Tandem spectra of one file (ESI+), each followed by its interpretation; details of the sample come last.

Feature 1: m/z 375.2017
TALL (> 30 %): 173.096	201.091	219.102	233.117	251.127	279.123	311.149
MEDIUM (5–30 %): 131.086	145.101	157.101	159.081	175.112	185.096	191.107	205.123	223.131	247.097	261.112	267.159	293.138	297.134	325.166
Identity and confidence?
Composition C18H31O8+; not identified further. This ion alone may not settle the call. Retention time: 533 s.
Annotated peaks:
m/z 131.086 C10H11+
m/z 145.101 C11H13+
m/z 157.101 C12H13+
m/z 159.081 C11H11O+
m/z 173.096 C12H13O+
m/z 175.112 C12H15O+
m/z 185.096 C13H13O+ loss of C5H18O7
m/z 191.107 C12H15O2+ loss of C6H16O6
m/z 201.091 C13H13O2+ loss of C5H18O6
m/z 205.123 C13H17O2+ loss of C5H14O6
m/z 261.112 C15H17O4+ loss of C3H14O4
m/z 267.159 C15H23O4+ loss of C3H8O4
m/z 279.123 C15H19O5+ loss of C3H12O3
m/z 293.138 C16H21O5+ loss of C2H10O3
m/z 297.134 C15H21O6+ loss of C3H10O2
m/z 311.149 C16H23O6+ loss of C2H8O2
m/z 325.166 C17H25O6+ loss of CH6O2

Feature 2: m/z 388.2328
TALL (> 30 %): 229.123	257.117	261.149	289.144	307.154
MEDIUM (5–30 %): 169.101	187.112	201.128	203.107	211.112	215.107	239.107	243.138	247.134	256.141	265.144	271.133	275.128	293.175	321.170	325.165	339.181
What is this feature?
C19H34NO7+; most likely C19H30O7 as [M+NH4]+. No structure assigned. Retention time: 534 s.
Annotated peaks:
m/z 169.101 C13H13+
m/z 187.112 C13H15O+
m/z 201.128 C14H17O+ loss of C5H17NO6
m/z 203.107 C13H15O2+ loss of C6H19NO5
m/z 211.112 C15H15O+ loss of C4H19NO6
m/z 243.138 C16H19O2+ loss of C3H15NO5
m/z 257.117 C16H17O3+ loss of C3H17NO4
m/z 261.149 C16H21O3+ loss of C3H13NO4
m/z 271.133 C17H19O3+ loss of C2H15NO4
m/z 275.128 C16H19O4+ loss of C3H15NO3
m/z 289.144 C17H21O4+ loss of C2H13NO3
m/z 293.175 C17H25O4+ loss of C2H9NO3
m/z 307.154 C17H23O5+ loss of C2H11NO2
m/z 321.170 C18H25O5+ loss of CH9NO2
m/z 325.165 C17H25O6+ loss of C2H9NO
m/z 339.181 C18H27O6+ loss of CH7NO

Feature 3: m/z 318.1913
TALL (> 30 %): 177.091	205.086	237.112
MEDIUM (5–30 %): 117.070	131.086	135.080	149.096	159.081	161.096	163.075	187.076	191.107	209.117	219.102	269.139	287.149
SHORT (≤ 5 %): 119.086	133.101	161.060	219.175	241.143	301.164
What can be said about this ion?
C15H28NO6+; most likely C15H24O6 as [M+NH4]+. No structure assigned. Class: Fatty Acyls. Retention time: 542 s.
Annotated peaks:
m/z 117.070 C9H9+
m/z 131.086 C10H11+ loss of C5H17NO6
m/z 135.080 C9H11O+ loss of C6H17NO5
m/z 149.096 C10H13O+ loss of C5H15NO5
m/z 159.081 C11H11O+ loss of C4H17NO5
m/z 161.096 C11H13O+ loss of C4H15NO5
m/z 163.075 C10H11O2+ loss of C5H17NO4
m/z 187.076 C12H11O2+ loss of C3H17NO4
m/z 191.107 C12H15O2+ loss of C3H13NO4
m/z 205.086 C12H13O3+ loss of C3H15NO3
m/z 209.117 C12H17O3+ loss of C3H11NO3
m/z 219.102 C13H15O3+ loss of C2H13NO3
m/z 237.112 C13H17O4+ loss of C2H11NO2
m/z 269.139 C14H21O5+ loss of CH7NO
m/z 287.149 C14H23O6+ loss of CH5N

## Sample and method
Source given for the study: environmental samples
Mass spectrometer: Q Exactive
Material: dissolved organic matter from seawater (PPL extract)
Extract: solid phase extraction (PPL), methanol
Method: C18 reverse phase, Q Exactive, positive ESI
Study: Lab ETNP 2017 and 2018
